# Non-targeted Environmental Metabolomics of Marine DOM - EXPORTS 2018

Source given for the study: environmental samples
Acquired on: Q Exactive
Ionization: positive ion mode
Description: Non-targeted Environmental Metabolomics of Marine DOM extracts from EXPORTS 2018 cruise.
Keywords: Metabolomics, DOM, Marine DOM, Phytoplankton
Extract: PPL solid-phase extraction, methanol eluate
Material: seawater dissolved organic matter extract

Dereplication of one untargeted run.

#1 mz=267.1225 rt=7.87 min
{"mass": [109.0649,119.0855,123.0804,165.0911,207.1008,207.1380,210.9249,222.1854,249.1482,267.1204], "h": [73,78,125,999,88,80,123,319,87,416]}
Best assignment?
Ion formula C14H19O5+; adduct and structure open.
Peaks:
- 109.0649: C7H9O+
- 119.0855: C9H11+
- 165.0911: C10H13O2+
- 207.1008: C12H15O3+ (C2H4O2 lost)
- 267.1204: C14H19O5+ precursor

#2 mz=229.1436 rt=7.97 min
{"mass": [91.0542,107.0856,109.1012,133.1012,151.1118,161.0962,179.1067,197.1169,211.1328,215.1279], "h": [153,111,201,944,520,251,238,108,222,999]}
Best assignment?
C12H21O4+; most likely C12H20O4 as [M+H]+. No structure assigned.
Peaks:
- 91.0542: C7H7+
- 107.0856: C8H11+
- 109.1012: C8H13+
- 133.1012: C10H13+ (C2H8O4 lost)
- 151.1118: C10H15O+ (C2H6O3 lost)
- 161.0962: C11H13O+ (CH8O3 lost)
- 179.1067: C11H15O2+ (CH6O2 lost)
- 197.1169: C11H17O3+ (CH4O lost)
- 211.1328: C12H19O3+ (H2O lost)
- 215.1279: C11H19O4+ (CH2 lost)

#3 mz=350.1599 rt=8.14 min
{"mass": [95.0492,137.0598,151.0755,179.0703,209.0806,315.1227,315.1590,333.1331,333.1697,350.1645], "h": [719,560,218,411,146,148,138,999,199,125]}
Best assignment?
C18H24NO6+; most likely C18H20O6 as [M+NH4]+. No structure assigned.
Peaks:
- 95.0492: C6H7O+
- 137.0598: C8H9O2+
- 151.0755: C9H11O2+
- 179.0703: C10H11O3+
- 209.0806: C11H13O4+
- 315.1227: C18H19O5+ (H2O + NH3 lost)
- 333.1331: C18H21O6+ (NH3 lost)

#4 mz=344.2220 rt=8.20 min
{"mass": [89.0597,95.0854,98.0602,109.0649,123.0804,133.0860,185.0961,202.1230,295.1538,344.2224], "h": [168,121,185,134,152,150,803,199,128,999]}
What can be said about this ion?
Ion formula C21H30NO3+; adduct and structure open.
Peaks:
- 95.0854: C7H11+
- 98.0602: C5H8NO+
- 109.0649: C7H9O+
- 185.0961: C13H13O+
- 202.1230: C13H16NO+
- 344.2224: C21H30NO3+ precursor

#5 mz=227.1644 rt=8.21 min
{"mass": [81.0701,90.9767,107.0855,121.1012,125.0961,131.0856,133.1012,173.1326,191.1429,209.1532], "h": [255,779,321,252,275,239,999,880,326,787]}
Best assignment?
Ion formula C13H23O3+; adduct and structure open.
Peaks:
- 81.0701: C6H9+
- 107.0855: C8H11+
- 121.1012: C9H13+
- 125.0961: C8H13O+
- 131.0856: C10H11+ (C3H12O3 lost)
- 133.1012: C10H13+ (C3H10O3 lost)
- 173.1326: C13H17+ (3 H2O lost)
- 191.1429: C13H19O+ (2 H2O lost)
- 209.1532: C13H21O2+ (H2O lost)

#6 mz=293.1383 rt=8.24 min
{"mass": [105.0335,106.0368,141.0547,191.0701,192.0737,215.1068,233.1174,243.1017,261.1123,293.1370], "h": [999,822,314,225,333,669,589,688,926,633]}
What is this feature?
Ion formula C16H21O5+; adduct and structure open.
Peaks:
- 105.0335: C7H5O+
- 141.0547: C7H9O3+
- 191.0701: C11H11O3+
- 215.1068: C14H15O2+ (C2H6O3 lost)
- 233.1174: C14H17O3+ (C2H4O2 lost)
- 243.1017: C15H15O3+ (CH6O2 lost)
- 261.1123: C15H17O4+ (CH4O lost)
- 293.1370: C16H21O5+ precursor

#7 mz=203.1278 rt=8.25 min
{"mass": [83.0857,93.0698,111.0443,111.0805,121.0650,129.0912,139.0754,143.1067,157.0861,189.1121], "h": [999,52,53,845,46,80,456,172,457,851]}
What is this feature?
C10H19O4+; most likely C10H18O4 as [M+H]+. No structure assigned. Class: Fatty Acyls.
Peaks:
- 83.0857: C6H11+
- 93.0698: C7H9+
- 111.0443: C6H7O2+ (C4H12O2 lost)
- 111.0805: C7H11O+ (C3H8O3 lost)
- 121.0650: C8H9O+ (C2H10O3 lost)
- 129.0912: C7H13O2+ (C3H6O2 lost)
- 139.0754: C8H11O2+ (C2H8O2 lost)
- 143.1067: C8H15O2+ (C2H4O2 lost)
- 157.0861: C8H13O3+ (C2H6O lost)
- 189.1121: C9H17O4+ (CH2 lost)
Ranked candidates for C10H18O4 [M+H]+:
- 8-ethoxy-8-oxooctanoic acid, CCOC(=O)CCCCCCC(=O)O: 0.18
- Dimethyl suberate, COC(=O)CCCCCCC(=O)OC: 0.13
- Sebacic acid, O=C(O)CCCCCCCCC(=O)O: 0.09
- COC(=O)CCCCCCCC(=O)O: 0.08
- something else: 0.52

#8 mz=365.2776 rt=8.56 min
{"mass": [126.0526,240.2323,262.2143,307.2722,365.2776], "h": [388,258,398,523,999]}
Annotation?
Lauramidopropyl betaine, CCCCCCCCCCCC(=O)NCCC[N+](C)(C)CC(=O)[O-] or a close isomer (C19H38N2O3, [M+Na]+). Class: Carboxylic acids and derivatives.
Peaks:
- 126.0526: C4H9NNaO2+
- 240.2323: C15H30NO+
- 262.2143: C15H29NNaO+
- 307.2722: C17H36N2NaO+ (C2H2O2 lost)
- 365.2776: C19H38N2NaO3+ precursor
Ranked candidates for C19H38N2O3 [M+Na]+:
- Lauramidopropyl betaine, CCCCCCCCCCCC(=O)NCCC[N+](C)(C)CC(=O)[O-]: 0.94
- something else: 0.06

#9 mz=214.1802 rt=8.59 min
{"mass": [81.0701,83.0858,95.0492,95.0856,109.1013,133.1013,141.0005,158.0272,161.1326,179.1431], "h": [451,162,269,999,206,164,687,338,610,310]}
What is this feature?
Ion formula C12H24NO2+; adduct and structure open.
Peaks:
- 81.0701: C6H9+
- 83.0858: C6H11+
- 95.0492: C6H7O+
- 95.0856: C7H11+
- 109.1013: C8H13+
- 133.1013: C10H13+ (C2H11NO2 lost)
- 161.1326: C12H17+ (2 H2O + NH3 lost)
- 179.1431: C12H19O+ (H2O + NH3 lost)

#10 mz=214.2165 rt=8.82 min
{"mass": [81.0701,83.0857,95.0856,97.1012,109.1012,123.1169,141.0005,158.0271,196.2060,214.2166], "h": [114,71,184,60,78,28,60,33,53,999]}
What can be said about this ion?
C13H28NO+; most likely C13H27NO as [M+H]+. No structure assigned.
Peaks:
- 81.0701: C6H9+
- 83.0857: C6H11+
- 95.0856: C7H11+
- 97.1012: C7H13+
- 109.1012: C8H13+
- 196.2060: C13H26N+ (H2O lost)
- 214.2166: C13H28NO+ precursor
Ranked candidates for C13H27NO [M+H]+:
- 2-aminotridec-4-en-1-ol, CCCCCCCCC=CCC(N)CO: 0.23
- 13-aminotridecan-2-one, CC(=O)CCCCCCCCCCCN: 0.13
- 11-(oxiran-2-yl)undecan-1-amine, NCCCCCCCCCCCC1CO1: 0.08
- something else: 0.56

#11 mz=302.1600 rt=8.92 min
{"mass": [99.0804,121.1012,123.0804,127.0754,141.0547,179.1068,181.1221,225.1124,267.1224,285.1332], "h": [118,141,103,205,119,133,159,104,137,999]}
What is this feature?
C14H24NO6+; most likely C14H20O6 as [M+NH4]+. No structure assigned.
Peaks:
- 99.0804: C6H11O+
- 121.1012: C9H13+
- 127.0754: C7H11O2+
- 141.0547: C7H9O3+
- 179.1068: C11H15O2+
- 181.1221: C11H17O2+
- 225.1124: C12H17O4+ (C2H7NO2 lost)
- 267.1224: C14H19O5+ (H2O + NH3 lost)
- 285.1332: C14H21O6+ (NH3 lost)

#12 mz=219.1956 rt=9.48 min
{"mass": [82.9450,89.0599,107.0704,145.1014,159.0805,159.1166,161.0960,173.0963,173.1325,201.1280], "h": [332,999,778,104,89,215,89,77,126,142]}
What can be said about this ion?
C12H27O3+; most likely C12H26O3 as [M+H]+. No structure assigned.
Peaks:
- 107.0704: C4H11O3+

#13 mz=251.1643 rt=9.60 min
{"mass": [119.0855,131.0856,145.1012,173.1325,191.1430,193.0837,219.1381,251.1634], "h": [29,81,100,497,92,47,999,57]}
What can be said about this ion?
C15H23O3+; most likely C15H22O3 as [M+H]+. No structure assigned.
Peaks:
- 131.0856: C10H11+
- 145.1012: C11H13+
- 173.1325: C13H17+ (C2H6O3 lost)
- 191.1430: C13H19O+ (C2H4O2 lost)
- 219.1381: C14H19O2+ (CH4O lost)
- 251.1634: C15H23O3+ precursor
Ranked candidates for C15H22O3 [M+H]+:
- C=C1C2CCC(C)(C)C1CCC(=O)C2C(=O)OC: 0.06
- 3-(2-adamantyl)-2-(methoxymethyl)prop-2-enoic acid, COCC(=CC1C2CC3CC(C2)CC1C3)C(=O)O: 0.04
- something else: 0.90

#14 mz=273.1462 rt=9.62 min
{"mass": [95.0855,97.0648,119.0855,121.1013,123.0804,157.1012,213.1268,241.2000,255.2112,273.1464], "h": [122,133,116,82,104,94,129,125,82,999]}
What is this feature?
C15H22NaO3+; most likely C15H22O3 as [M+Na]+. No structure assigned. This ion alone may not settle the call.
Peaks:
- 95.0855: C7H11+
- 97.0648: C6H9O+
- 119.0855: C9H11+
- 121.1013: C9H13+
- 157.1012: C12H13+
- 213.1268: C15H17O+ (H5NaO2 lost)
- 273.1464: C15H22NaO3+ precursor

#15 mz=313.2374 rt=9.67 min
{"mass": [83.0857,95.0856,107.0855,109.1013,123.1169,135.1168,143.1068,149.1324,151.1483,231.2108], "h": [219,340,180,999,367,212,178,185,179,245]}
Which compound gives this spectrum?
Ion formula C18H33O4+; adduct and structure open.
Peaks:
- 83.0857: C6H11+
- 95.0856: C7H11+
- 107.0855: C8H11+
- 109.1013: C8H13+
- 123.1169: C9H15+
- 135.1168: C10H15+
- 143.1068: C8H15O2+
- 149.1324: C11H17+
- 151.1483: C11H19+
- 231.2108: C17H27+ (CH6O4 lost)

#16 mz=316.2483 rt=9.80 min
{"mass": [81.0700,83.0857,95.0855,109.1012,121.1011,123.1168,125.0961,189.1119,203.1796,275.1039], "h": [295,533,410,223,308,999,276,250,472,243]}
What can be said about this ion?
Ion formula C17H34NO4+; adduct and structure open.
Peaks:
- 81.0700: C6H9+
- 83.0857: C6H11+
- 95.0855: C7H11+
- 109.1012: C8H13+
- 121.1011: C9H13+
- 123.1168: C9H15+
- 125.0961: C8H13O+
- 189.1119: C9H17O4+
- 203.1796: C15H23+

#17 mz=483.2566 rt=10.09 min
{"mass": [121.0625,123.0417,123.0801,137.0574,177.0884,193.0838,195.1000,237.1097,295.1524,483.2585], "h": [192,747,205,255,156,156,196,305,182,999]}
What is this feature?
C23H40NaO9+; most likely C23H40O9 as [M+Na]+. No structure assigned.
Peaks:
- 121.0625: C6H10NaO+
- 123.0417: C5H8NaO2+
- 137.0574: C6H10NaO2+
- 177.0884: C9H14NaO2+
- 193.0838: C9H14NaO3+
- 195.1000: C9H16NaO3+
- 237.1097: C11H18NaO4+
- 295.1524: C14H24NaO5+
- 483.2585: C23H40NaO9+ precursor

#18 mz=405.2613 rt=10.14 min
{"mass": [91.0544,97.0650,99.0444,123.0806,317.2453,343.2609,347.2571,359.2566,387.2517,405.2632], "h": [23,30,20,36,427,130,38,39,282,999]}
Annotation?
C22H38NaO5+; most likely C22H38O5 as [M+Na]+. No structure assigned.
Peaks:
- 91.0544: C7H7+
- 97.0650: C6H9O+
- 99.0444: C5H7O2+
- 317.2453: C19H34NaO2+ (C3H4O3 lost)
- 343.2609: C21H36NaO2+ (CH2O3 lost)
- 359.2566: C21H36NaO3+ (CH2O2 lost)
- 387.2517: C22H36NaO4+ (H2O lost)
- 405.2632: C22H38NaO5+ precursor

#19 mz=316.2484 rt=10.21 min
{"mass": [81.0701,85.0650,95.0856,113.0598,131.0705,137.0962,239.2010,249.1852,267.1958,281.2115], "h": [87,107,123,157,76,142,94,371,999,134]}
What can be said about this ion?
Ion formula C17H34NO4+; adduct and structure open.
Peaks:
- 81.0701: C6H9+
- 85.0650: C5H9O+
- 95.0856: C7H11+
- 113.0598: C6H9O2+
- 131.0705: C6H11O3+
- 137.0962: C9H13O+
- 239.2010: C15H27O2+ (C2H7NO2 lost)
- 249.1852: C16H25O2+ (CH9NO2 lost)
- 267.1958: C16H27O3+ (CH7NO lost)
- 281.2115: C17H29O3+ (H2O + NH3 lost)

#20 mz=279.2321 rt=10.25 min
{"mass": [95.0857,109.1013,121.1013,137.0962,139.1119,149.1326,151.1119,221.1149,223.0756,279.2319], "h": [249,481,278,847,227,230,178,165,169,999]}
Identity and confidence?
Ion formula C18H31O2+; adduct and structure open.
Peaks:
- 95.0857: C7H11+
- 109.1013: C8H13+
- 121.1013: C9H13+
- 137.0962: C9H13O+
- 139.1119: C9H15O+
- 149.1326: C11H17+
- 151.1119: C10H15O+
- 279.2319: C18H31O2+ precursor
